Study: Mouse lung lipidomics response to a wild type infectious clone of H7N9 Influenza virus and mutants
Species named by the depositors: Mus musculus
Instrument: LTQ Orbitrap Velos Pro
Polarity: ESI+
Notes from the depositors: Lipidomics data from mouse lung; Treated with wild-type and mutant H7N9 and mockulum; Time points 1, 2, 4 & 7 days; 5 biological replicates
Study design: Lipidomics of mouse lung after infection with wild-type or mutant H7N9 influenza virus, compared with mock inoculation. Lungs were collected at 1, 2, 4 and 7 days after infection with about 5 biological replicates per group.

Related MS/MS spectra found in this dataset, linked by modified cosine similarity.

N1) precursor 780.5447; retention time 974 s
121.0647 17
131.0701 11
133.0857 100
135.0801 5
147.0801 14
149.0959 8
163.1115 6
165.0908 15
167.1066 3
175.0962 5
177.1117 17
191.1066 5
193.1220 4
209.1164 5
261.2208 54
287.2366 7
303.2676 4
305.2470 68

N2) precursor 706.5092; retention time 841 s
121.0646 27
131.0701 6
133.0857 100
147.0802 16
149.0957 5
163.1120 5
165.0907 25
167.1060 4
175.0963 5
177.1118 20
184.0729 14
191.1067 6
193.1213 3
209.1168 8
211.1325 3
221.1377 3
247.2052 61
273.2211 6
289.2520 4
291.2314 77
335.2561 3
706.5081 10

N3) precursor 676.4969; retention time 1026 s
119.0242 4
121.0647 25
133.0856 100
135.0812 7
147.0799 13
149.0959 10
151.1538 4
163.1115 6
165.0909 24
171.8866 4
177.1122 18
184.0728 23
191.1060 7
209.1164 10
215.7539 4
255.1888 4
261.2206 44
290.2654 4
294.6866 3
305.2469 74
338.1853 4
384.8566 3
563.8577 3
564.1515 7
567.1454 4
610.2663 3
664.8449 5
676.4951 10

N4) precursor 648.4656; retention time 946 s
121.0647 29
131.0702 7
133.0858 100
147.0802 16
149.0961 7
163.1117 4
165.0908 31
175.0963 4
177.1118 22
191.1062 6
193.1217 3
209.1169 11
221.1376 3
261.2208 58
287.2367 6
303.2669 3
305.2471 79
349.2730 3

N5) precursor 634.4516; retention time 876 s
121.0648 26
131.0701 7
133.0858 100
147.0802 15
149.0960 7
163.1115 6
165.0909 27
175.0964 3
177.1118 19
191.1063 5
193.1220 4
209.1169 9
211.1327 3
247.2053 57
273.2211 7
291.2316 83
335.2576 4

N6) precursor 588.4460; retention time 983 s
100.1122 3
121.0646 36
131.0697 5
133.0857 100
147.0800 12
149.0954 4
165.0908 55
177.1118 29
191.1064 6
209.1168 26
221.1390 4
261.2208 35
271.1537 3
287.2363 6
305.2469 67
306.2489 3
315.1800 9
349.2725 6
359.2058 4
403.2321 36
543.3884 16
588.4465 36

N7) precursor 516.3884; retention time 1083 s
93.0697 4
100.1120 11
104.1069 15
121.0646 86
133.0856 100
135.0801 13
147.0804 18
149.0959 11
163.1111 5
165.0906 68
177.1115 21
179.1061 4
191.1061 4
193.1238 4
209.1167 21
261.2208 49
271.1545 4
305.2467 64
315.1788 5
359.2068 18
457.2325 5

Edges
N4 - N5: 14.0140 (+CH2)
N2 - N5: 72.0576 (+C4H8O)
N1 - N4: 132.0791 (+C6H12O3)
N4 - N6: 60.0197 (+C2H4O2)
N3 - N4: 28.0312 (+C2H4)
N4 - N7: 132.0773 (+C6H12O3)

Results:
N5: [M+NH4]+ of C33H60O10: Nonoxynol-9, CCCCCCCCCc1ccc(OCCOCCOCCOCCOCCOCCOCCOCCOCCO)cc1, or an isomer much like it. Likely class: Phenol ethers.
N4: Ion C34H66NO10+, likely [M+NH4]+ of C34H62O10; structure open.
N2: Ion C37H72NO11+, likely [M+NH4]+ of C37H68O11; structure open. Likely class: Phenol ethers.
N1: Ion C40H78NO13+, likely [M+NH4]+ of C40H74O13; structure open. Likely class: Phenol ethers.
N6: Ion C32H62NO8+, likely [M+NH4]+ of C32H58O8; structure open.
N3: Ion C36H70NO10+, likely [M+NH4]+ of C36H66O10; structure open. Likely class: Phenol ethers.
N7: Ion C28H54NO7+, likely [M+NH4]+ of C28H50O7; structure open.
